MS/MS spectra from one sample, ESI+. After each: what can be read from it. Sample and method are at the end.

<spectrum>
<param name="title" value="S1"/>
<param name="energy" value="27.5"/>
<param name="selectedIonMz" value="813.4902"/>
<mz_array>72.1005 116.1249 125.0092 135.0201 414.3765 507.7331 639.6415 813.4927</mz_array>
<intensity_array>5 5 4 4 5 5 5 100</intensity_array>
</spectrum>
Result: No annotation.

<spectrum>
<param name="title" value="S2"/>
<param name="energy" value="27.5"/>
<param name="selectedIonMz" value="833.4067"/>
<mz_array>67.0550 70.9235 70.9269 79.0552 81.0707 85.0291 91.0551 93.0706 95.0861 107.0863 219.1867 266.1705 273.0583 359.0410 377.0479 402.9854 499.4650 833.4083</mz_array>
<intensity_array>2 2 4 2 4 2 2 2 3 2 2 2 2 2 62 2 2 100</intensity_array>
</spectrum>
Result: No annotation.

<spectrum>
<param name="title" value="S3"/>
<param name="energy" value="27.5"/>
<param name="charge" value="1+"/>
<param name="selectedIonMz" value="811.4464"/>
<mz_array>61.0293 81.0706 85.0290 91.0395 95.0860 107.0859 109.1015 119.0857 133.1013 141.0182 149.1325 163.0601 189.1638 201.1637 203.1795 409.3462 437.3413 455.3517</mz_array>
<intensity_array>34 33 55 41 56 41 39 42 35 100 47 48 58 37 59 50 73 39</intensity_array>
<ann>"C2H5O2+" "C6H9+" "C4H5O2+" "C3H7O3+" "C7H11+" "C8H11+" "C8H13+" "C9H11+" "C10H13+" "C6H5O4+" "C11H17+" "C6H11O5+" "C14H21+" "C15H21+" "C15H23+" "C29H45O+" "C30H45O2+" "C30H47O3+"</ann>
</spectrum>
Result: Likely formula C42H66O15 ([M+H]+, ion C42H67O15+). (p = 0.94).

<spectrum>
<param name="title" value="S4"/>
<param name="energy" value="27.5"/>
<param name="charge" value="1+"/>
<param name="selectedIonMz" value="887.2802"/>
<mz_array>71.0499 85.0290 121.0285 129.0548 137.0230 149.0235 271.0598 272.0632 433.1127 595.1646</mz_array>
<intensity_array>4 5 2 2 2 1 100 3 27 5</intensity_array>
<ann>"C4H7O+" "C4H5O2+" "" "C6H9O3+" "" "" "C15H11O5+" "" "C21H21O10+" "C27H31O15+"</ann>
</spectrum>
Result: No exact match. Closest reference: a known compound, CC1OC(OCC2OC(Oc3c(-c4ccc(O)cc4)oc4cc(OC5OC(CO)C(O)C(O)C5OC5OC(C)C(O)C(O)C5O)cc(O)c4c3=O)C(O)C(O)C2O)C(O)C(O)C1O ([M+H]+ 903.2765), shifted by -15.9949 (-O). Formula C39H50O23, [M+H]+. Probably one oxygen fewer (a deoxy form); the site is not known.

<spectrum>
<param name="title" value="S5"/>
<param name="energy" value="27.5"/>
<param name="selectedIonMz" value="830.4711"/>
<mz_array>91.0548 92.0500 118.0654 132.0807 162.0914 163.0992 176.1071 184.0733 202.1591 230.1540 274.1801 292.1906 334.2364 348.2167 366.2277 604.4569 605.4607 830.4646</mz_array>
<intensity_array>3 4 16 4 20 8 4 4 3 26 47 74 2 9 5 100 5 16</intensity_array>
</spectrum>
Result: Not annotated.

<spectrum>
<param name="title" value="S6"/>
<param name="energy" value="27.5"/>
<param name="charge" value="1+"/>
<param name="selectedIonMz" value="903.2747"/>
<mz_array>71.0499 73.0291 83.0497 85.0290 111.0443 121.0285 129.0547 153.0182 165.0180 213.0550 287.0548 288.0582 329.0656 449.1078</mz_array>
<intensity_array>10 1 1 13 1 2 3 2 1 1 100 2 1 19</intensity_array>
<ann>"C4H7O+" "C3H5O2+" "C5H7O+" "C4H5O2+" "C6H7O2+" "" "C6H9O3+" "" "" "" "C15H11O6+" "" "C17H13O7+" "C21H21O11+"</ann>
</spectrum>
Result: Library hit: CC1OC(OCC2OC(Oc3c(-c4ccc(O)cc4)oc4cc(OC5OC(CO)C(O)C(O)C5OC5OC(C)C(O)C(O)C5O)cc(O)c4c3=O)C(O)C(O)C2O)C(O)C(O)C1O; C39H50O24; [M+H]+. Regioisomers cannot be ruled out by MS2.

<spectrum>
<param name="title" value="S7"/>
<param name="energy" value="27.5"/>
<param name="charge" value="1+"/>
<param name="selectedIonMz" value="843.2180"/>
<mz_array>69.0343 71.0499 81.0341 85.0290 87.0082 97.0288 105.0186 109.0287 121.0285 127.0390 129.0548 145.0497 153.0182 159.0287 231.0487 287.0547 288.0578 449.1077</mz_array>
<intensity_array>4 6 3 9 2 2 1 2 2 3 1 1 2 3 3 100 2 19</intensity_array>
<ann>"" "C4H7O+" "" "C4H5O2+" "" "" "" "" "" "" "" "" "" "" "" "C15H11O6+" "" "C21H21O11+"</ann>
</spectrum>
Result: Likely formula C36H42O23 ([M+H]+, ion C36H43O23+). Class: Flavonoids. (p = 0.96).
Structure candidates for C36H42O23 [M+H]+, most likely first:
  CC1OC(Oc2cc(O)c3c(=O)c(OC4OC(CO)C(O)C(O)C4OC4OC(COC(=O)CC(=O)O)C(O)C(O)C4O)c(-c4ccc(O)cc4)oc3c2)C(O)C(O)C1O (in silico) 9%
  CC1OC(Oc2c(-c3ccc(O)cc3)oc3cc(OC4OC(COC(=O)CC(=O)O)C(O)C(O)C4O)cc(O)c3c2=O)C(OC2OC(CO)C(O)C(O)C2O)C(O)C1O 4%
  none of these 87%

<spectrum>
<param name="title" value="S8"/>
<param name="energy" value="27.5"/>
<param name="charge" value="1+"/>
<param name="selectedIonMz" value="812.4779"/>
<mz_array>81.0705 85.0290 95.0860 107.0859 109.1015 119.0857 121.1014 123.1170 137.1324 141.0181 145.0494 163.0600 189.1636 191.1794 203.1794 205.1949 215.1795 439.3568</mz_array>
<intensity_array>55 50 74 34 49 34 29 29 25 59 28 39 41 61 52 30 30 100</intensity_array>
<ann>"C6H9+" "C4H5O2+" "C7H11+" "C8H11+" "C8H13+" "C9H11+" "C9H13+" "C9H15+" "C10H17+" "C6H5O4+" "C6H9O4+" "C6H11O5+" "C14H21+" "C14H23+" "C15H23+" "C15H25+" "C16H23+" "C30H47O2+"</ann>
</spectrum>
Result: [M+NH4]+ of Zingibroside R1 (C42H66O14); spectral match. CC1(C)CCC2(C(=O)O)CCC3(C)C(=CCC4C5(C)CCC(OC6OC(C(=O)O)C(O)C(O)C6OC6OC(CO)C(O)C(O)C6O)C(C)(C)C5CCC43C)C2C1 The spectrum does not separate it from Olean-12-en-28-oic acid, 3-[(3-O-beta-D-glucopyranosyl-beta-D-glucopyranuronosyl)oxy]-, (3beta)- (CC1(C)CCC2(C(=O)O)CCC3(C)C(=CCC4C5(C)CCC(OC6OC(C(=O)O)C(O)C(OC7OC(CO)C(O)C(O)C7O)C6O)C(C)(C)C5CCC43C)C2C1).

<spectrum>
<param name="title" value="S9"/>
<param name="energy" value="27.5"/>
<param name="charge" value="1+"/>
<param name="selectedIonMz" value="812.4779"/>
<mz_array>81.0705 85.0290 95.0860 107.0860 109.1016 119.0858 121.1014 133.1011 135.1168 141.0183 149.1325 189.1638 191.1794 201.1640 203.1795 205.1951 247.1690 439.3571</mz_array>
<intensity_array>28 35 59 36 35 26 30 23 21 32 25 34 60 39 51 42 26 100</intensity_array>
<ann>"C6H9+" "C4H5O2+" "C7H11+" "C8H11+" "C8H13+" "C9H11+" "C9H13+" "C10H13+" "C10H15+" "C6H5O4+" "C11H17+" "C14H21+" "C14H23+" "C15H21+" "C15H23+" "C15H25+" "C16H23O2+" "C30H47O2+"</ann>
</spectrum>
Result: Putatively Zingibroside R1 (C42H66O14, [M+NH4]+): CC1(C)CCC2(C(=O)O)CCC3(C)C(=CCC4C5(C)CCC(OC6OC(C(=O)O)C(O)C(O)C6OC6OC(CO)C(O)C(O)C6O)C(C)(C)C5CCC43C)C2C1 Regioisomers cannot be ruled out by MS2.

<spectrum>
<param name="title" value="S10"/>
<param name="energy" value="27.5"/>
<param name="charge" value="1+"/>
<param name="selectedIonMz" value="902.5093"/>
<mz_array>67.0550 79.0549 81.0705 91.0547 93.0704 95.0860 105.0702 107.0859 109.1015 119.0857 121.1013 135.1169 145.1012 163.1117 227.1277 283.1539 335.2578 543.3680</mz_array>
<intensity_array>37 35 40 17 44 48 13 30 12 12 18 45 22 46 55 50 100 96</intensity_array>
<ann>"C5H7+" "C6H7+" "C6H9+" "C7H7+" "C7H9+" "C7H11+" "C8H9+" "C8H11+" "C8H13+" "C9H11+" "C9H13+" "C10H15+" "C11H13+" "C11H15O+" "C12H19O4+" "C15H23O5+" "C21H35O3+" "C33H51O6+"</ann>
</spectrum>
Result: Likely formula C45H72O17 ([M+NH4]+, ion C45H76NO17+). (p = 0.93).

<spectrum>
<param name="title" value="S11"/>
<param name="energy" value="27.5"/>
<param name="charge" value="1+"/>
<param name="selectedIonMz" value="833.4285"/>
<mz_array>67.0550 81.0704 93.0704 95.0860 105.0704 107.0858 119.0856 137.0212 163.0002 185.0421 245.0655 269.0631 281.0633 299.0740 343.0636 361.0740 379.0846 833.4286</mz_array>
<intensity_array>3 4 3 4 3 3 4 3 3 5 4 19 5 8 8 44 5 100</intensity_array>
<ann>"C5H7+" "C6H9+" "C7H9+" "C7H11+" "C8H9+" "C8H11+" "C9H11+" "C5H6NaO3+" "C6H4NaO4+" "C6H10NaO5+" "C10H13O7+" "C10H14NaO7+" "C11H14NaO7+" "C11H16NaO8+" "C12H16NaO10+" "C12H18NaO11+" "C12H20NaO12+" "C42H66NaO15+ (precursor)"</ann>
</spectrum>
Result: Likely formula C42H66O15 ([M+Na]+, ion C42H66NaO15+). (p = 0.99).

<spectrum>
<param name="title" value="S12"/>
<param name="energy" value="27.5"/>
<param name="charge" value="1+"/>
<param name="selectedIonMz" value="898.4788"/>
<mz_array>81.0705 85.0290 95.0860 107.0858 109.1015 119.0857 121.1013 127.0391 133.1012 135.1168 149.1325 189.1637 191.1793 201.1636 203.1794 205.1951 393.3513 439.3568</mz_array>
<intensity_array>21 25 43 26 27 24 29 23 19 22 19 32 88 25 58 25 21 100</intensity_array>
<ann>"C6H9+" "C4H5O2+" "C7H11+" "C8H11+" "C8H13+" "C9H11+" "C9H13+" "C6H7O3+" "C10H13+" "C10H15+" "C11H17+" "C14H21+" "C14H23+" "C15H21+" "C15H23+" "C15H25+" "C29H45+" "C30H47O2+"</ann>
</spectrum>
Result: Likely formula C45H68O17 ([M+NH4]+, ion C45H72NO17+). (p = 0.95).

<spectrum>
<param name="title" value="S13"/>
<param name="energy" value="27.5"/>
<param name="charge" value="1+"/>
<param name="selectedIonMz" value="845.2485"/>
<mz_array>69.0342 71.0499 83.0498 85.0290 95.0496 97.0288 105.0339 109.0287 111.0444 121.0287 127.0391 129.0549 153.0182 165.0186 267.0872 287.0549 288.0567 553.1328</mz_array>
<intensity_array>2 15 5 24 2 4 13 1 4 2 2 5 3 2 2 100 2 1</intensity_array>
<ann>"" "C4H7O+" "C5H7O+" "C4H5O2+" "" "" "C7H5O+" "" "" "" "" "C6H9O3+" "" "" "" "C15H11O6+" "" ""</ann>
</spectrum>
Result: Ion formula C40H45O20+; adduct and structure open. (p = 0.99).

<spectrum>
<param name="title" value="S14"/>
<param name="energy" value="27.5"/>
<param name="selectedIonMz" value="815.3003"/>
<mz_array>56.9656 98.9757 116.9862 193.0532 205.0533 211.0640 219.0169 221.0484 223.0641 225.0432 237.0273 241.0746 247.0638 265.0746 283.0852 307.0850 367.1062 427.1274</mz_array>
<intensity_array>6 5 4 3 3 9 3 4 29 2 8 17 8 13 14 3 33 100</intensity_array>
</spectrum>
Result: Unassigned.

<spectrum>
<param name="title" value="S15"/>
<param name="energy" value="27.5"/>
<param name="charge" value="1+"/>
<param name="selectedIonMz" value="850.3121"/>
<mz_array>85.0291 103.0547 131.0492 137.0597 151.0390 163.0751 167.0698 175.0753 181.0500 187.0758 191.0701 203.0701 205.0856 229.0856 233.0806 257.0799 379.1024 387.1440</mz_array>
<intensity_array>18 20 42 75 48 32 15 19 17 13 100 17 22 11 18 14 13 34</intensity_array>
<ann>"C4H5O2+" "C8H7+" "C9H7O+" "C8H9O2+" "C8H7O3+" "C10H11O2+" "C9H11O3+" "C11H11O2+" "C9H9O4+" "C12H11O2+" "C11H11O3+" "C12H11O3+" "C12H13O3+" "C14H13O3+" "C13H13O4+" "" "C18H19O9+" "C21H23O7+"</ann>
</spectrum>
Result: Likely formula C40H48O19 ([M+NH4]+, ion C40H52NO19+). (p = 0.97).

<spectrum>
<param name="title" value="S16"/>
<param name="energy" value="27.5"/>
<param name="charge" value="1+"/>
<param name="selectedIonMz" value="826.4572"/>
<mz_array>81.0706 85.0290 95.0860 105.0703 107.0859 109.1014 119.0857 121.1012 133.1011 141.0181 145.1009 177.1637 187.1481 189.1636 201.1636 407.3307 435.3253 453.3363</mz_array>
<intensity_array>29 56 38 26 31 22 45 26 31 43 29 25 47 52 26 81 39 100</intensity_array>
<ann>"C6H9+" "C4H5O2+" "C7H11+" "C8H9+" "C8H11+" "C8H13+" "C9H11+" "C9H13+" "C10H13+" "C6H5O4+" "C11H13+" "C13H21+" "C14H19+" "C14H21+" "C15H21+" "C29H43O+" "C30H43O2+" "C30H45O3+"</ann>
</spectrum>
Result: Ion formula C42H68NO15+; adduct and structure open. Class: Prenol lipids. (p = 1.00).

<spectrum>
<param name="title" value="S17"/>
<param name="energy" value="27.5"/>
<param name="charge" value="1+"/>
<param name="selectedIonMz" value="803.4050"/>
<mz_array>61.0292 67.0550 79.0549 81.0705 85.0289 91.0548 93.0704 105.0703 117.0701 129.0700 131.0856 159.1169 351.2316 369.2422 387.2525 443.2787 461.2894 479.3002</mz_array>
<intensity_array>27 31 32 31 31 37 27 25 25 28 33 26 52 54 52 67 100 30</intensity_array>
<ann>"C2H5O2+" "C5H7+" "C6H7+" "C6H9+" "C4H5O2+" "C7H7+" "C7H9+" "C8H9+" "C9H9+" "C10H9+" "C10H11+" "C12H15+" "C24H31O2+" "C24H33O3+" "C24H35O4+" "C27H39O5+" "C27H41O6+" "C27H43O7+"</ann>
</spectrum>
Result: Ion formula C39H63O17+; adduct and structure open. (p = 0.96).

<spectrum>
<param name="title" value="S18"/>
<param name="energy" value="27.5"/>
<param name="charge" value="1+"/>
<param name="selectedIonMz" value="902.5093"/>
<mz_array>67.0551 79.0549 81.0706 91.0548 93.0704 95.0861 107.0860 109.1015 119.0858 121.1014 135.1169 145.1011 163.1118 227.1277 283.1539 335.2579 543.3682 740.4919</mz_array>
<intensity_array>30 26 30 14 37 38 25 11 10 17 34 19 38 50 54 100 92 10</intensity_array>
<ann>"C5H7+" "C6H7+" "C6H9+" "C7H7+" "C7H9+" "C7H11+" "C8H11+" "C8H13+" "C9H11+" "C9H13+" "C10H15+" "C11H13+" "C11H15O+" "C12H19O4+" "C15H23O5+" "C21H35O3+" "C33H51O6+" ""</ann>
</spectrum>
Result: Likely formula C45H72O17 ([M+NH4]+, ion C45H76NO17+). (p = 0.93).

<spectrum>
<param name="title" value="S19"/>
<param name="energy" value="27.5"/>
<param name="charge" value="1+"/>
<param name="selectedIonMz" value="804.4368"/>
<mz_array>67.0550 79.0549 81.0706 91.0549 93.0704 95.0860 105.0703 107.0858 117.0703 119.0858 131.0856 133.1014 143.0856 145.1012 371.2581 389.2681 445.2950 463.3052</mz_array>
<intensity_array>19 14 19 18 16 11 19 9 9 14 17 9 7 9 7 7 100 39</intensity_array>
<ann>"C5H7+" "C6H7+" "C6H9+" "C7H7+" "C7H9+" "C7H11+" "C8H9+" "C8H11+" "C9H9+" "C9H11+" "C10H11+" "C10H13+" "C11H11+" "C11H13+" "C24H35O3+" "C24H37O4+" "C27H41O5+" "C27H43O6+"</ann>
</spectrum>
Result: Likely formula C39H62O16 ([M+NH4]+, ion C39H66NO16+). (p = 0.96).

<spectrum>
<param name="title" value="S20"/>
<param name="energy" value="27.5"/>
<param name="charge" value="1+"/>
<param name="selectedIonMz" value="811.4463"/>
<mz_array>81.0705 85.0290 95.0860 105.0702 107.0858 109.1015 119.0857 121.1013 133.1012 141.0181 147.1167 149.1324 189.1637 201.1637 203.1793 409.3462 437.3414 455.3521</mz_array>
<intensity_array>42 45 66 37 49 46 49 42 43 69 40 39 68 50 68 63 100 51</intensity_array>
<ann>"C6H9+" "C4H5O2+" "C7H11+" "C8H9+" "C8H11+" "C8H13+" "C9H11+" "C9H13+" "C10H13+" "C6H5O4+" "C11H15+" "C11H17+" "C14H21+" "C15H21+" "C15H23+" "C29H45O+" "C30H45O2+" "C30H47O3+"</ann>
</spectrum>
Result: Likely formula C42H66O15 ([M+H]+, ion C42H67O15+). (p = 0.94).

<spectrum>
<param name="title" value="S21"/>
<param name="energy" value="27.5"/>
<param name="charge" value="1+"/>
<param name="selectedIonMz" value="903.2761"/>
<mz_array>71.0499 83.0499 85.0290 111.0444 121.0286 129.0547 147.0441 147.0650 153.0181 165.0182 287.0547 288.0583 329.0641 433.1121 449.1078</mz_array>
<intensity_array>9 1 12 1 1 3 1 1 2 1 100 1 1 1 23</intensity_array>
<ann>"C4H7O+" "" "C4H5O2+" "" "" "C6H9O3+" "" "C6H11O4+" "C7H5O4+" "C8H5O4+" "C15H11O6+" "" "" "" "C21H21O11+"</ann>
</spectrum>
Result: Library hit: C1(Oc2cc(O)c3c(=O)c(OC4OC(COC5OC(C)C(O)C(O)C5O)C(O)C(O)C4O)c(-c4ccc(O)cc4)oc3c2)OC(CO)C(O)C(O)C1OC1OC(C)C(O)C(O)C1O; C39H50O24; [M+H]+. No standard was run, so an isomer is possible.

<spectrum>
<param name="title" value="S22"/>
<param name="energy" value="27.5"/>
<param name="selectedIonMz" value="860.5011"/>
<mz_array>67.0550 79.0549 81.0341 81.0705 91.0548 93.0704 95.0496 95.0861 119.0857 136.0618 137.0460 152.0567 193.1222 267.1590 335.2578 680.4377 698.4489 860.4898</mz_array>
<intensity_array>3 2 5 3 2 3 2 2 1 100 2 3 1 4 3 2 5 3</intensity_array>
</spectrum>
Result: No confident match or formula.

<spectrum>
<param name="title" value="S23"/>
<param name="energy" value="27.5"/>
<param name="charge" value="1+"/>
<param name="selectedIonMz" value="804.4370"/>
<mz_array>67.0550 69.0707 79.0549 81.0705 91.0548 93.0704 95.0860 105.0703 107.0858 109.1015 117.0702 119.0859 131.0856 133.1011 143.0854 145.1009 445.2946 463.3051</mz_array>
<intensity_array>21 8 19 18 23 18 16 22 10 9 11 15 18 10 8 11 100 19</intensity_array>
<ann>"C5H7+" "C5H9+" "C6H7+" "C6H9+" "C7H7+" "C7H9+" "C7H11+" "C8H9+" "C8H11+" "C8H13+" "C9H9+" "C9H11+" "C10H11+" "C10H13+" "C11H11+" "C11H13+" "C27H41O5+" "C27H43O6+"</ann>
</spectrum>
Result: Likely formula C39H62O16 ([M+NH4]+, ion C39H66NO16+). (p = 0.96).

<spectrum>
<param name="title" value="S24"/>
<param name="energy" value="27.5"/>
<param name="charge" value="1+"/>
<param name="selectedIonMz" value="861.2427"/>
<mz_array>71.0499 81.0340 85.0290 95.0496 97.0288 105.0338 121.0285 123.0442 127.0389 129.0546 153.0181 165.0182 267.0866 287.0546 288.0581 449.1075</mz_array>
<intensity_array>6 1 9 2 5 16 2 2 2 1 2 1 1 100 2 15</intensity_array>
<ann>"C4H7O+" "" "C4H5O2+" "" "C5H5O2+" "C7H5O+" "" "" "" "" "" "" "" "C15H11O6+" "" "C21H21O11+"</ann>
</spectrum>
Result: Ion formula C40H45O21+; adduct and structure open. (p = 1.00).

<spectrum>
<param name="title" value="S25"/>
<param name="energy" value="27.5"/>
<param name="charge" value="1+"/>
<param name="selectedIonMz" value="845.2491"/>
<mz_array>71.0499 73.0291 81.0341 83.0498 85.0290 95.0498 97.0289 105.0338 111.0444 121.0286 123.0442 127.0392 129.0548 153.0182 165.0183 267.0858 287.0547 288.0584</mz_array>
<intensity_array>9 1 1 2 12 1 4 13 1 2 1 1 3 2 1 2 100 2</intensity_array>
<ann>"C4H7O+" "" "" "" "C4H5O2+" "" "" "C7H5O+" "" "" "" "" "" "" "" "" "C15H11O6+" ""</ann>
</spectrum>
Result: Ion formula C40H45O20+; adduct and structure open. (p = 0.99).

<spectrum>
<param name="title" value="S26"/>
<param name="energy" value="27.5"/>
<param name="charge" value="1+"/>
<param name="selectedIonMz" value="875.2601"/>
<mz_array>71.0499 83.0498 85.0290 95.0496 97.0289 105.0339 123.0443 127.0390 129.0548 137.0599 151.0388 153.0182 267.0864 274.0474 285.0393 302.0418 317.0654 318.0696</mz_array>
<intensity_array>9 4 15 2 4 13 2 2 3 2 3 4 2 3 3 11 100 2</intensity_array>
<ann>"C4H7O+" "" "C4H5O2+" "" "" "C7H5O+" "" "" "" "" "" "C7H5O4+" "" "" "" "C15H10O7+•" "C16H13O7+" ""</ann>
</spectrum>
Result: Ion formula C41H47O21+; adduct and structure open. Class: Flavonoids. (p = 0.98).

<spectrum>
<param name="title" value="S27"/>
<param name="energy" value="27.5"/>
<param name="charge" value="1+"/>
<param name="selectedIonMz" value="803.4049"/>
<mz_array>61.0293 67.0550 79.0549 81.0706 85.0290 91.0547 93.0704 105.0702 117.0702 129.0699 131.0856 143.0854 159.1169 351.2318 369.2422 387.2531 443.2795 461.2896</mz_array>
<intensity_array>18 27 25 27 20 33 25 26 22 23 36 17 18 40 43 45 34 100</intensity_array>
<ann>"C2H5O2+" "C5H7+" "C6H7+" "C6H9+" "C4H5O2+" "C7H7+" "C7H9+" "C8H9+" "C9H9+" "C10H9+" "C10H11+" "C11H11+" "C12H15+" "C24H31O2+" "C24H33O3+" "C24H35O4+" "C27H39O5+" "C27H41O6+"</ann>
</spectrum>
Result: Ion formula C39H63O17+; adduct and structure open. (p = 0.96).

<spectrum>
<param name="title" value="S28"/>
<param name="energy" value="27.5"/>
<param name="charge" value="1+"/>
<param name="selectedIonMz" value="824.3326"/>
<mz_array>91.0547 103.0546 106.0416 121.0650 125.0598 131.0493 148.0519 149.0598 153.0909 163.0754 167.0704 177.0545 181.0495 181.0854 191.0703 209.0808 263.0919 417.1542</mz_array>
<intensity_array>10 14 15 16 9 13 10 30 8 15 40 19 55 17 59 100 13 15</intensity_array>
<ann>"C7H7+" "C8H7+" "C7H6O+•" "C8H9O+" "C7H9O2+" "C9H7O+" "" "C9H9O2+" "C9H13O2+" "C10H11O2+" "C9H11O3+" "C10H9O3+" "C9H9O4+" "C10H13O3+" "C11H11O3+" "C11H13O4+" "C14H15O5+" "C22H25O8+"</ann>
</spectrum>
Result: Likely formula C39H50O18 ([M+NH4]+, ion C39H54NO18+). (p = 0.99).

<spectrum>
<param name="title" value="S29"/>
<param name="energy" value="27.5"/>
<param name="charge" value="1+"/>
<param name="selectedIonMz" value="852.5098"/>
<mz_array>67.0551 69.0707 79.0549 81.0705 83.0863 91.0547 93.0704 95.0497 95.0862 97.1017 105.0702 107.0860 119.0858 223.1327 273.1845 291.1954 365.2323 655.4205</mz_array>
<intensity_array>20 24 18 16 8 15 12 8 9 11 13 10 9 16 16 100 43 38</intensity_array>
<ann>"C5H7+" "C5H9+" "C6H7+" "C6H9+" "C6H11+" "C7H7+" "C7H9+" "C6H7O+" "C7H11+" "C7H13+" "C8H9+" "C8H11+" "C9H11+" "C13H19O3+" "C18H25O2+" "C18H27O3+" "C21H33O5+" "C39H59O8+"</ann>
</spectrum>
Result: Likely formula C45H70O14 ([M+NH4]+, ion C45H74NO14+). (p = 0.92).

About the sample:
Organism listed for the study: Sesbania cannabina
MS platform: Q Exactive
Data set: Reference metabolome of Sesbania cannabina, several tissues, redundant spectra removed
